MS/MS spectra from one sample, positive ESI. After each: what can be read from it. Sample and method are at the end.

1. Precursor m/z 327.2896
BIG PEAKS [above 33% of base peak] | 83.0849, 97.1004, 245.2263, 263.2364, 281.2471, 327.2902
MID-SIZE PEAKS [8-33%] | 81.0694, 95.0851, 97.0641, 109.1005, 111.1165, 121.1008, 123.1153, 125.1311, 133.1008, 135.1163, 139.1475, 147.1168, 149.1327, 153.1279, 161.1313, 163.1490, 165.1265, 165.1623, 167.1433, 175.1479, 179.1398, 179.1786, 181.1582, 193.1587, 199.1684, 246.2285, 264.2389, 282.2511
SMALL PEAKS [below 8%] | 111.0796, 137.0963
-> Assigned ions: 281.2471 C18H33O2+, 263.2364 C18H31O+. Level 3: related to FA 18:2 ethyl ester, with +H2O (+18.0106 Da). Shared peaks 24, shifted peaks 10. That gives C20H39O3+. Reads as water added: a hydrated form, or a less dehydrated ion of the same compound. Treat the relationship as a lead only. RT 9.6 min.

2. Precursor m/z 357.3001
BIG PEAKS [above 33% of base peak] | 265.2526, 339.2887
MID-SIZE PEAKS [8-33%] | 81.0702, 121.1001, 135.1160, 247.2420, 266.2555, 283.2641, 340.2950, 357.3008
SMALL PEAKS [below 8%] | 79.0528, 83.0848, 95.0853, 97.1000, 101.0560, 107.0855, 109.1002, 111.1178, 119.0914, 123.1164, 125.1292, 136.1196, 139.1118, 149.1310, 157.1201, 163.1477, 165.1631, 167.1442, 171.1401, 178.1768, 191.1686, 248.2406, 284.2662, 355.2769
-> Main product ions: 339.2887 C21H39O3+, 283.2641 C18H35O2+, 265.2526 C18H33O+, 247.2420 C18H31+. Tentative: MG 18:1 (C21H40O4, [M+H]+). Class: monoacylglycerol. RT 9.7 min.

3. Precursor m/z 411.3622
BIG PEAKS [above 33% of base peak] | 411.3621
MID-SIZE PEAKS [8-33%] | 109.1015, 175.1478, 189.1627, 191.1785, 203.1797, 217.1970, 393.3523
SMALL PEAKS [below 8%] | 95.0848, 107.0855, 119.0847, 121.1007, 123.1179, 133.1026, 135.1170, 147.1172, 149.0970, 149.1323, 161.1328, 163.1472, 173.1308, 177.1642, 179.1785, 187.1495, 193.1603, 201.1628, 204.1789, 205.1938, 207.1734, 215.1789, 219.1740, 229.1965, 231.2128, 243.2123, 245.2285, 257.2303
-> Main product ions: 393.3523 C29H45+, 203.1797 C15H23+, 189.1627 C14H21+. Ion formula C29H47O+; adduct and structure open. Likely class: Prenol lipids. RT 9.7 min.

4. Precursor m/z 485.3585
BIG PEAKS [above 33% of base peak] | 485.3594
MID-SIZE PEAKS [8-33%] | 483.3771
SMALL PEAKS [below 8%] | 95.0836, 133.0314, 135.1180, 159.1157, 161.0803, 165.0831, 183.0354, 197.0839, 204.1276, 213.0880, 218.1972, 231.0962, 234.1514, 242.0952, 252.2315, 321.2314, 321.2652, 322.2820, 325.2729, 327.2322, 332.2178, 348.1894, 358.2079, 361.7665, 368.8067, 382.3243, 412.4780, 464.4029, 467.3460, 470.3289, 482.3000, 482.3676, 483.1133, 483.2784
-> No annotation. RT 9.7 min.

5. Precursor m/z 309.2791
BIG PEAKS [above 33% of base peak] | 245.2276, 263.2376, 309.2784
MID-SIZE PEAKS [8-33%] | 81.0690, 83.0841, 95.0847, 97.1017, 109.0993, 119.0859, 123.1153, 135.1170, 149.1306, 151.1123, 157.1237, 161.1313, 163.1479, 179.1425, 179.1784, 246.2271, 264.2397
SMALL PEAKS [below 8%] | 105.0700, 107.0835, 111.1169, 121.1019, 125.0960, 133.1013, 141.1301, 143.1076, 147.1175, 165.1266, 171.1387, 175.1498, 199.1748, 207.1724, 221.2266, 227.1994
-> Fragment formulas: 263.2376 C18H31O+, 179.1784 C13H23+, 97.1017 C7H13+, 95.0847 C7H11+. Likely formula C20H36O2 ([M+H]+, ion C20H37O2+). Likely class: Fatty Acyls. RT 9.8 min.

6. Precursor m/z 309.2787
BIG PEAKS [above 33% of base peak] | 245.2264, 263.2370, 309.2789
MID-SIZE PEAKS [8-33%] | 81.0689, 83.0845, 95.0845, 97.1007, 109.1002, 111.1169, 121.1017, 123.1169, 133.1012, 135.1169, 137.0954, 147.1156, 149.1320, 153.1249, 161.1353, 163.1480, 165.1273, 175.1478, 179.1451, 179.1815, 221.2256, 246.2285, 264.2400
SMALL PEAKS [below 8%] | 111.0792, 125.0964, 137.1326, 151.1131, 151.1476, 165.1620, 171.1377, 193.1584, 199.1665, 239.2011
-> Main product ions: 263.2370 C18H31O+, 245.2264 C18H29+, 97.1007 C7H13+, 83.0845 C6H11+. Likely formula C20H36O2 ([M+H]+, ion C20H37O2+). Likely class: Fatty Acyls. RT 9.8 min.

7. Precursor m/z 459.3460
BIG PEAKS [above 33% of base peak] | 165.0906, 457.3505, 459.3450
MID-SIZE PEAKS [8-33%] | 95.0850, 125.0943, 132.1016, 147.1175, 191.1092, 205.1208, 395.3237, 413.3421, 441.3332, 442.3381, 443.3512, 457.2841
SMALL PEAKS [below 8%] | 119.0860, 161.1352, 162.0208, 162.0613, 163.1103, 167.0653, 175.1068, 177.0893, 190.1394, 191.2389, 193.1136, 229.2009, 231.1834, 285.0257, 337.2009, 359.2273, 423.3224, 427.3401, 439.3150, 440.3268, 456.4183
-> Fragment formulas: 441.3332 C29H45O3+, 205.1208 C13H17O2+, 165.0906 C10H13O2+, 147.1175 C11H15+. Ion formula C29H47O4+; adduct and structure open. Likely class: Prenol lipids. RT 9.8 min.

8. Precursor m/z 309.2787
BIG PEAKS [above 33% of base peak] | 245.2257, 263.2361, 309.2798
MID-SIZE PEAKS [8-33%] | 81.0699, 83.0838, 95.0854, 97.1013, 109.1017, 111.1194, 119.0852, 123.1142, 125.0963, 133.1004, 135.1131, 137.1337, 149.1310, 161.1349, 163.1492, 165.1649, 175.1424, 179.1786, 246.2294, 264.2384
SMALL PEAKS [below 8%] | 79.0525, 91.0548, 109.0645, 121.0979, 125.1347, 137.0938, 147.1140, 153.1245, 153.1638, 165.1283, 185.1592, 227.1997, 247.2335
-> Fragment formulas: 263.2361 C18H31O+, 245.2257 C18H29+. Likely formula C20H36O2 ([M+H]+, ion C20H37O2+). Likely class: Fatty Acyls. RT 9.8 min.

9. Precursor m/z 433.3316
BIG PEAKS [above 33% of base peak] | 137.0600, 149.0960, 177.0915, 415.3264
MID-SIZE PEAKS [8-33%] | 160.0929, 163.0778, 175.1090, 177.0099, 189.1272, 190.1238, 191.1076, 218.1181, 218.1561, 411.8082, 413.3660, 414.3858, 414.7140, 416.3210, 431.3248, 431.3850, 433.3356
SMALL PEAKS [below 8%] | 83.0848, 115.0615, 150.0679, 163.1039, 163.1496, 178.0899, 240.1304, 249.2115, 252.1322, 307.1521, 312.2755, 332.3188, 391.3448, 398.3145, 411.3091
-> Assigned ions: 177.0915 C11H13O2+, 137.0600 C8H9O2+. Ion formula C27H45O4+; adduct and structure open. RT 9.9 min.

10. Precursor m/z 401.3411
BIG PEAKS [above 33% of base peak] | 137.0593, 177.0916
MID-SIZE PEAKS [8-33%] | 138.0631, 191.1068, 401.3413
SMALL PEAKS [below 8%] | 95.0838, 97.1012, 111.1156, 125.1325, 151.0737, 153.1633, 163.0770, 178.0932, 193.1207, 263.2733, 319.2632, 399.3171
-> Fragment formulas: 191.1068 C12H15O2+, 177.0916 C11H13O2+, 137.0593 C8H9O2+. Ion formula C27H45O2+; adduct and structure open. Likely class: Prenol lipids. RT 10.2 min.
Possible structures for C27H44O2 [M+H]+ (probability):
CC(=CCCC1(C)CCc2cc(O)cc(C)c2O1)CCCC(C)CCCC(C)C 0.30
none of these 0.70

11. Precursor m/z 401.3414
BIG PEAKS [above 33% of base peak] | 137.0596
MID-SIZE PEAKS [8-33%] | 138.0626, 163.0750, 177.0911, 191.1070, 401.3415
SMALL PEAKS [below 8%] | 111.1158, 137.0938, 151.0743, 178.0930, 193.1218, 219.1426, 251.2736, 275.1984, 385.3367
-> Fragments: 191.1070 C12H15O2+, 177.0911 C11H13O2+, 137.0596 C8H9O2+. Ion formula C27H45O2+; adduct and structure open. Likely class: Prenol lipids. RT 10.2 min.
Possible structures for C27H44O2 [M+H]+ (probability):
CC(=CCCC1(C)CCc2cc(O)cc(C)c2O1)CCCC(C)CCCC(C)C 0.30
none of these 0.70

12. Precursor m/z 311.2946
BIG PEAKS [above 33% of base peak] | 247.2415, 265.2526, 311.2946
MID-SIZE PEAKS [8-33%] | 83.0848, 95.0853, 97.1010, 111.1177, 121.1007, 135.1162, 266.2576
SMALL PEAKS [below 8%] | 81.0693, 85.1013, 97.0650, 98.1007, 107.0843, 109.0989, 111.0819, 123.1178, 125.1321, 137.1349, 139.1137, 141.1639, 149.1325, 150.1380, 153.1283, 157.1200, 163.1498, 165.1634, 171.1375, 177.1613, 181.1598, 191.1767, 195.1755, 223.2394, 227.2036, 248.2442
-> Assigned ions: 265.2526 C18H33O+, 247.2415 C18H31+, 121.1007 C9H13+, 95.0853 C7H11+. Likely formula C20H38O2 ([M+H]+, ion C20H39O2+). Likely class: Fatty Acyls. RT 10.3 min.

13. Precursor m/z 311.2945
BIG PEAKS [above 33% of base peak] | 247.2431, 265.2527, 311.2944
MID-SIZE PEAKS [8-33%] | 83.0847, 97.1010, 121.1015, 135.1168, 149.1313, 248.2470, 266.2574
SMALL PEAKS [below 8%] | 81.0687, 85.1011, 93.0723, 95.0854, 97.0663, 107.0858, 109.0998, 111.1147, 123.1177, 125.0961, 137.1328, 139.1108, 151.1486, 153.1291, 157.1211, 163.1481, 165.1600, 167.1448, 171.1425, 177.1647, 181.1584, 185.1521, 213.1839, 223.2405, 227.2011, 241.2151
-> Fragments: 265.2527 C18H33O+, 121.1015 C9H13+. Likely formula C20H38O2 ([M+H]+, ion C20H39O2+). Likely class: Fatty Acyls. RT 10.3 min.

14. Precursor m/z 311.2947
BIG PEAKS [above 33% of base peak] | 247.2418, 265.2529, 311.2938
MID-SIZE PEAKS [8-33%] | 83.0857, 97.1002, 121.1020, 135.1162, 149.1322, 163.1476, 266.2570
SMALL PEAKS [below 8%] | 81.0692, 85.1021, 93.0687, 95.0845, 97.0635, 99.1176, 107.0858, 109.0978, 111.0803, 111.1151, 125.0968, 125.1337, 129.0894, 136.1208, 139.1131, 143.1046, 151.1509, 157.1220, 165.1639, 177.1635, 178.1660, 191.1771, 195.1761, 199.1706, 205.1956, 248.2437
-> Peaks explained: 265.2529 C18H33O+, 247.2418 C18H31+, 135.1162 C10H15+, 121.1020 C9H13+, 97.1002 C7H13+, 83.0857 C6H11+. Likely formula C20H38O2 ([M+H]+, ion C20H39O2+). Likely class: Fatty Acyls. RT 10.3 min.

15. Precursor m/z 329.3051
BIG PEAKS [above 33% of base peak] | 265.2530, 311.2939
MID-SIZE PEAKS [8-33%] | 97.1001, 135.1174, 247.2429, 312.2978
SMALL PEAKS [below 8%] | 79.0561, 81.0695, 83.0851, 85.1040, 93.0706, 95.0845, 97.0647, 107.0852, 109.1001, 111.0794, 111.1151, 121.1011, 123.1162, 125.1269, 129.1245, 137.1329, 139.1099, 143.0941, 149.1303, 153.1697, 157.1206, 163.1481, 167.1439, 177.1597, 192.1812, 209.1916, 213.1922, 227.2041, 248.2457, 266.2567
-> Fragments: 311.2939 C20H39O2+, 265.2530 C18H33O+. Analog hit: Methyl 12-hydroxyoctadecanoate | CCCCCCC(O)CCCCCCCCCCC(=O)OC | [M+H]+ | delta +14.0157 | +CH2. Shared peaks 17, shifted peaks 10. Formula C20H40O3, [M+H]+. The link is tentative. RT 10.4 min.

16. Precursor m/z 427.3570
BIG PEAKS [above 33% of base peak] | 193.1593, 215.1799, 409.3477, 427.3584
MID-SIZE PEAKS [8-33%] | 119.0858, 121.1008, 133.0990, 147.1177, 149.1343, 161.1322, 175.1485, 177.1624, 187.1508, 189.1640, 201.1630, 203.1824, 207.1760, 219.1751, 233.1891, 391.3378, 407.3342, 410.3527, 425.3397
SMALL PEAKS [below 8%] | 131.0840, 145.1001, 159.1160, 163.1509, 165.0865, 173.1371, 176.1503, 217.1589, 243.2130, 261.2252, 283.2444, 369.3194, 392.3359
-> Fragment formulas: 409.3477 C29H45O+, 215.1799 C16H23+, 201.1630 C15H21+, 193.1593 C13H21O+, 189.1640 C14H21+, 175.1485 C13H19+. Ion formula C29H47O2+; adduct and structure open. RT 10.4 min.

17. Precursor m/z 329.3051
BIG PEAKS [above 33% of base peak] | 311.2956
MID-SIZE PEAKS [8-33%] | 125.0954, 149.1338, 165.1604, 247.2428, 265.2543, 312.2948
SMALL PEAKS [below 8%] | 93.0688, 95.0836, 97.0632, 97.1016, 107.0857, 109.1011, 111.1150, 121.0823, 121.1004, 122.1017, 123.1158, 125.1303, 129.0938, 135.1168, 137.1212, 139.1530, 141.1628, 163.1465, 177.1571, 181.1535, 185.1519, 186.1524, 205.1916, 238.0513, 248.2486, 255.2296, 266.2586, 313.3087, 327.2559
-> Peaks explained: 311.2956 C20H39O2+, 247.2428 C18H31+, 135.1168 C10H15+, 125.0954 C8H13O+, 109.1011 C8H13+, 97.1016 C7H13+. Likely formula C20H40O3 ([M+H]+, ion C20H41O3+). Likely class: Fatty Acyls. RT 10.4 min.
Possible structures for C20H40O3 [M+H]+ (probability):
ethyl 12-hydroxyoctadecanoate, CCCCCCC(O)CCCCCCCCCCC(=O)OCC 0.09
ethyl 10-hydroxyoctadecanoate, CCCCCCCCC(O)CCCCCCCCC(=O)OCC 0.07
ethyl 9-hydroxyoctadecanoate, CCCCCCCCCC(O)CCCCCCCC(=O)OCC 0.06
none of these 0.78

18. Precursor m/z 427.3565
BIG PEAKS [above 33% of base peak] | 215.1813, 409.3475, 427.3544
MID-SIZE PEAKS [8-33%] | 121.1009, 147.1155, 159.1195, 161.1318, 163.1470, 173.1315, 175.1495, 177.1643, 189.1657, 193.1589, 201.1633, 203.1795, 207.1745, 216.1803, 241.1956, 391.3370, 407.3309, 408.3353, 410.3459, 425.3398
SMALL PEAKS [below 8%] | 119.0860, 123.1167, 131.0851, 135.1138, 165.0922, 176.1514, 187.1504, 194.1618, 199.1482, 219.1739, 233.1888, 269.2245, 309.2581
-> Assigned ions: 409.3475 C29H45O+, 201.1633 C15H21+, 193.1589 C13H21O+. Ion formula C29H47O2+; adduct and structure open. RT 10.4 min.

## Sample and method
Species: Mus musculus
MS platform: maXis
Material: feces
Health: no IgA
Method: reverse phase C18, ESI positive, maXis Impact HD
Time: 4 months
Extract: ethanol-water (9:1)
Antibiotics: none
Treatment: normal chow diet
Strain: FVB
Data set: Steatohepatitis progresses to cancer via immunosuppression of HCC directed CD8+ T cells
